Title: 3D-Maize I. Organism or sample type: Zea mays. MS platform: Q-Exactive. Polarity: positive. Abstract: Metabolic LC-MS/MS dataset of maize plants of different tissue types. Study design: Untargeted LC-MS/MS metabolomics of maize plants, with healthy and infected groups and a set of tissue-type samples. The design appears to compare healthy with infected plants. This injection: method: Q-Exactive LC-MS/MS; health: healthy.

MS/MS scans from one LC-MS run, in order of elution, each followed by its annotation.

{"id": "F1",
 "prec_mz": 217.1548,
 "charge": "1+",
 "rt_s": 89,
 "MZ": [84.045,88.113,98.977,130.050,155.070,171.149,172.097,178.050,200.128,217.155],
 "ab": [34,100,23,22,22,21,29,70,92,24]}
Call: Ion C10H21N2O3+, likely [M+H]+ of C10H20N2O3; structure open. Estimated probability 0.99.
Fragment ions: 84.045 C4H6NO+; 88.113 C5H14N+; 130.050 C5H8NO3+ (loss of C5H13N); 171.149 C9H19N2O+ (loss of CH2O2); 172.097 C8H14NO3+ (loss of C2H7N); 200.128 C10H18NO3+ (loss of NH3); 217.155 C10H21N2O3+ precursor
Candidates for C10H20N2O3 [M+H]+, with the chance of each: 2-amino-5-oxo-5-(pentylamino)pentanoic acid, CCCCCNC(=O)CCC(N)C(=O)O: 12%; CC(C)CCNC(=O)CCC(N)C(=O)O (in silico): 5%; something else: 83%

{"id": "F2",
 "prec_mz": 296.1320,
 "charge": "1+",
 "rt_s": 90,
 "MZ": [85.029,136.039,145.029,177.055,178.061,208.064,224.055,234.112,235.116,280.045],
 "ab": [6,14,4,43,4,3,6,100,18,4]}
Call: Ion C15H22NO3S+, likely [M]+ of C15H22NO3S; structure open. Estimated probability 0.95.
Fragment ions: 85.029 C4H5O2+; 136.039 C7H6NO2+; 145.029 C9H5O2+; 177.055 C10H9O3+; 234.112 C13H16NO3+ (loss of C2H6S)
Candidates for C15H22NO3S [M]+, with the chance of each: COc1cc(C=CC(=O)NCCC[S+](C)C)ccc1O (in silico): 23%; something else: 77%

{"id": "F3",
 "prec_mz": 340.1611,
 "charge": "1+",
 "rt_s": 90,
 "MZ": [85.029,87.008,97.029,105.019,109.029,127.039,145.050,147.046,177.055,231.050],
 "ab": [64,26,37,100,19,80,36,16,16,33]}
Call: Ion C13H26NO9+, likely [M+NH4]+ of C13H22O9; structure open. Estimated probability 0.97.
Fragment ions: 85.029 C4H5O2+; 87.008 C3H3O3+; 97.029 C5H5O2+; 105.019 C3H5O4+; 109.029 C6H5O2+; 127.039 C6H7O3+; 145.050 C6H9O4+; 177.055 C10H9O3+
Candidates for C13H22O9 [M+NH4]+, with the chance of each: CCCCOC1OC(COC(=O)CC(=O)O)C(O)C(O)C1O (in silico): 11%; CC(C)COC1OC(COC(=O)CC(=O)O)C(O)C(O)C1O (in silico): 3%; something else: 86%

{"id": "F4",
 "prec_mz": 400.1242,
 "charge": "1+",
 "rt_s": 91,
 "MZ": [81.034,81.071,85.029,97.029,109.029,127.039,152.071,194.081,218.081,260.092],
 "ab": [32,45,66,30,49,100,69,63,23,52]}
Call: Ion C17H22NO10+, likely [M+H]+ of C17H21NO10; structure open. Estimated probability 0.98.
Fragment ions: 81.034 C5H5O+; 81.071 C6H9+; 85.029 C4H5O2+; 97.029 C5H5O2+; 109.029 C6H5O2+; 127.039 C6H7O3+; 152.071 C8H10NO2+; 194.081 C10H12NO3+; 218.081 C12H12NO3+; 260.092 C14H14NO4+
Candidates for C17H21NO10 [M+H]+, with the chance of each: O=C(O)CC(=O)OCC1OC(N2C(=O)C3CC=CCC3C2=O)C(O)C(O)C1O (in silico): 14%; something else: 86%

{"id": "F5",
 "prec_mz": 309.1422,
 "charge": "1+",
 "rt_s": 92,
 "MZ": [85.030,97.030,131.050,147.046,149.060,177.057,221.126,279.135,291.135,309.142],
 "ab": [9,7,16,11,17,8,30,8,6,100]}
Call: Ion C13H22N2NaO5+, likely [M+Na]+ of C13H22N2O5; structure open. Likely class: Carboxylic acids and derivatives. Another ion of the same compound would help confirm this. Estimated probability 0.92.
Fragment ions: 131.050 C9H7O+; 149.060 C9H9O2+; 221.126 C10H18N2NaO2+ (loss of C3H4O3); 309.142 C13H22N2NaO5+ precursor

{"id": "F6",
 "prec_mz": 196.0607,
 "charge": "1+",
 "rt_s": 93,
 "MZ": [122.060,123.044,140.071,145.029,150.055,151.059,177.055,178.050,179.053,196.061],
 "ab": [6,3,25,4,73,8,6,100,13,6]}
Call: Composition C9H10NO4+; not identified further. Estimated probability 1.00.
Fragment ions: 122.060 C7H8NO+ (loss of C2H2O3); 140.071 C7H10NO2+ (loss of C2O2); 150.055 C8H8NO2+ (loss of CH2O2); 178.050 C9H8NO3+ (loss of H2O); 196.061 C9H10NO4+ precursor

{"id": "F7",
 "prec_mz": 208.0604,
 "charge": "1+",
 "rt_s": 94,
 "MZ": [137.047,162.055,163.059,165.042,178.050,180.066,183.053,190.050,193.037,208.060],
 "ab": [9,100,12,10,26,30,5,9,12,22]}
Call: Composition C10H10NO4+; not identified further. May be an in-source fragment. Estimated probability 0.99.
Fragment ions: 162.055 C9H8NO2+ (loss of CH2O2); 178.050 C9H8NO3+ (loss of CH2O); 180.066 C9H10NO3+ (loss of CO); 190.050 C10H8NO3+ (loss of H2O); 193.037 C9H7NO4+•; 208.060 C10H10NO4+ precursor

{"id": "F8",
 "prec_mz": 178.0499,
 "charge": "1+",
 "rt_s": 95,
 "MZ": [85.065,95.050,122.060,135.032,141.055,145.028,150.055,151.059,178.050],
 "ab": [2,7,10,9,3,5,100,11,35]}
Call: Composition C9H8NO3+; not identified further. May be an in-source fragment. Estimated probability 1.00.
Fragment ions: 95.050 C6H7O+ (loss of C3HNO2); 122.060 C7H8NO+ (loss of C2O2); 150.055 C8H8NO2+ (loss of CO); 178.050 C9H8NO3+ precursor

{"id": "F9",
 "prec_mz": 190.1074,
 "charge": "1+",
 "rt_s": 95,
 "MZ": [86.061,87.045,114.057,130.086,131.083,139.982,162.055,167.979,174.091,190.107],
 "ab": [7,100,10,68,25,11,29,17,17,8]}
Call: Composition C8H16NO4+; not identified further. Likely class: Carboxylic acids and derivatives. Estimated probability 1.00.
Fragment ions: 86.061 C4H8NO+; 87.045 C4H7O2+; 130.086 C6H12NO2+ (loss of C2H4O2); 190.107 C8H16NO4+ precursor

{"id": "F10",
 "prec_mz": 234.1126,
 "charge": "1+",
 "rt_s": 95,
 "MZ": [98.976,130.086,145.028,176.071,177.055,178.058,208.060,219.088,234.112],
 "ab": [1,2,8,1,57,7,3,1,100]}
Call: Composition C13H16NO3+; not identified further. Estimated probability 1.00.
Fragment ions: 130.086 C6H12NO2+; 145.028 C9H5O2+ (loss of C4H11NO); 177.055 C10H9O3+ (loss of C3H7N); 234.112 C13H16NO3+ precursor

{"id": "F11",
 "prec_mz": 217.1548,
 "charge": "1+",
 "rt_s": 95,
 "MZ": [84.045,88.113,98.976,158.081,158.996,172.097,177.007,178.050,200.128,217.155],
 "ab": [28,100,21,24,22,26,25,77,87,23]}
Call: Ion C10H21N2O3+, likely [M+H]+ of C10H20N2O3; structure open. Likely class: Carboxylic acids and derivatives. Estimated probability 0.99.
Fragment ions: 84.045 C4H6NO+; 88.113 C5H14N+; 158.081 C7H12NO3+ (loss of C3H9N); 172.097 C8H14NO3+ (loss of C2H7N); 200.128 C10H18NO3+ (loss of NH3); 217.155 C10H21N2O3+ precursor
Candidates for C10H20N2O3 [M+H]+, with the chance of each: 2-amino-5-oxo-5-(pentylamino)pentanoic acid, CCCCCNC(=O)CCC(N)C(=O)O: 12%; CC(C)CCNC(=O)CCC(N)C(=O)O (in silico): 5%; something else: 83%

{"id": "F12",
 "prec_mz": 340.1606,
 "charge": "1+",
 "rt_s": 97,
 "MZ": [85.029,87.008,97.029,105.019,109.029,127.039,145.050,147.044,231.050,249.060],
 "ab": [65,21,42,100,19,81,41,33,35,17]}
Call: Ion C13H26NO9+, likely [M+NH4]+ of C13H22O9; structure open. Estimated probability 0.96.
Fragment ions: 85.029 C4H5O2+; 87.008 C3H3O3+; 97.029 C5H5O2+; 105.019 C3H5O4+; 109.029 C6H5O2+; 127.039 C6H7O3+; 145.050 C6H9O4+; 147.044 C9H7O2+
Candidates for C13H22O9 [M+NH4]+, with the chance of each: CCCCOC1OC(COC(=O)CC(=O)O)C(O)C(O)C1O (in silico): 11%; CC(C)COC1OC(COC(=O)CC(=O)O)C(O)C(O)C1O (in silico): 3%; something else: 86%

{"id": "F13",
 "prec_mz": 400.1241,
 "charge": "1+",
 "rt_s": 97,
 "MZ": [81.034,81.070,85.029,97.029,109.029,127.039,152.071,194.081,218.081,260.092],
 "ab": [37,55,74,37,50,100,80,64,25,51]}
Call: Composition C17H22NO10+; not identified further. Estimated probability 0.98.
Fragment ions: 81.034 C5H5O+; 81.070 C6H9+; 85.029 C4H5O2+; 97.029 C5H5O2+; 109.029 C6H5O2+; 127.039 C6H7O3+; 152.071 C8H10NO2+; 194.081 C10H12NO3+; 218.081 C12H12NO3+; 260.092 C14H14NO4+

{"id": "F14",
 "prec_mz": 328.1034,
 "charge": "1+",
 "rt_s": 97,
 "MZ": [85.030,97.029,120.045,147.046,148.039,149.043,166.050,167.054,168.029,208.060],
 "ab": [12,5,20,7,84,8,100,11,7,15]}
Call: Ion C14H18NO8+, likely [M+H]+ of C14H17NO8; structure open. Estimated probability 0.95.
Fragment ions: 97.029 C5H5O2+; 120.045 C7H6NO+; 148.039 C8H6NO2+; 166.050 C8H8NO3+; 168.029 C7H6NO4+; 208.060 C10H10NO4+

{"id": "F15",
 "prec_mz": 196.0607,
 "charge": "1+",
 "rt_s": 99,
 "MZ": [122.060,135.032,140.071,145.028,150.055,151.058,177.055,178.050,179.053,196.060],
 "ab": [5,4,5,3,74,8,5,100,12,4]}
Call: Composition C9H10NO4+; not identified further. Estimated probability 1.00.
Fragment ions: 122.060 C7H8NO+ (loss of C2H2O3); 140.071 C7H10NO2+ (loss of C2O2); 150.055 C8H8NO2+ (loss of CH2O2); 178.050 C9H8NO3+ (loss of H2O); 196.060 C9H10NO4+ precursor

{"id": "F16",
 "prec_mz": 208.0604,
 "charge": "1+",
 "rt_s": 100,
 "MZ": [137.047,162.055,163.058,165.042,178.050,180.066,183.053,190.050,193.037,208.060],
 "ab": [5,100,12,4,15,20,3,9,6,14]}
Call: Composition C10H10NO4+; not identified further. Estimated probability 0.98.
Fragment ions: 162.055 C9H8NO2+ (loss of CH2O2); 178.050 C9H8NO3+ (loss of CH2O); 180.066 C9H10NO3+ (loss of CO); 190.050 C10H8NO3+ (loss of H2O); 208.060 C10H10NO4+ precursor

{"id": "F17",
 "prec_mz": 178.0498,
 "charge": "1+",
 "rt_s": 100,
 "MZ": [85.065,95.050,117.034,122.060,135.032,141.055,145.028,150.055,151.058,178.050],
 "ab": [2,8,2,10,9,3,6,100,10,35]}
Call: Composition C9H8NO3+; not identified further. Estimated probability 1.00.
Fragment ions: 95.050 C6H7O+ (loss of C3HNO2); 122.060 C7H8NO+ (loss of C2O2); 150.055 C8H8NO2+ (loss of CO); 178.050 C9H8NO3+ precursor

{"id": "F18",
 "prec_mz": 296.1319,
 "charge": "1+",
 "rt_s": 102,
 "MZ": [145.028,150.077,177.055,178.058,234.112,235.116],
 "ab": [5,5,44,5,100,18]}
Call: Ion C15H22NO3S+, likely [M]+ of C15H22NO3S; structure open. Estimated probability 0.97.
Fragment ions: 145.028 C9H5O2+; 177.055 C10H9O3+; 234.112 C13H16NO3+ (loss of C2H6S)
Candidates for C15H22NO3S [M]+, with the chance of each: COc1cc(C=CC(=O)NCCC[S+](C)C)ccc1O (in silico): 23%; something else: 77%

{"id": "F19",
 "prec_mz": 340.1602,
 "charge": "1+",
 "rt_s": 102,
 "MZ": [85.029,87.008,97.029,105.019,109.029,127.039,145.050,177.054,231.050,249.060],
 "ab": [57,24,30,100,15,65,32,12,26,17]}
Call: Ion C13H26NO9+, likely [M+NH4]+ of C13H22O9; structure open. Estimated probability 0.98.
Fragment ions: 85.029 C4H5O2+; 87.008 C3H3O3+; 97.029 C5H5O2+; 105.019 C3H5O4+; 109.029 C6H5O2+; 127.039 C6H7O3+; 145.050 C6H9O4+; 177.054 C10H9O3+
Candidates for C13H22O9 [M+NH4]+, with the chance of each: CCCCOC1OC(COC(=O)CC(=O)O)C(O)C(O)C1O (in silico): 11%; CC(C)COC1OC(COC(=O)CC(=O)O)C(O)C(O)C1O (in silico): 3%; something else: 86%

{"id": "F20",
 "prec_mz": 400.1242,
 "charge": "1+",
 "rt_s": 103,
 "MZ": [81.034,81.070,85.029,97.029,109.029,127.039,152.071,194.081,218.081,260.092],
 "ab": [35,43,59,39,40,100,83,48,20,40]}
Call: Composition C17H22NO10+; not identified further. Estimated probability 0.98.
Fragment ions: 81.034 C5H5O+; 81.070 C6H9+; 85.029 C4H5O2+; 97.029 C5H5O2+; 109.029 C6H5O2+; 127.039 C6H7O3+; 152.071 C8H10NO2+; 194.081 C10H12NO3+; 218.081 C12H12NO3+; 260.092 C14H14NO4+
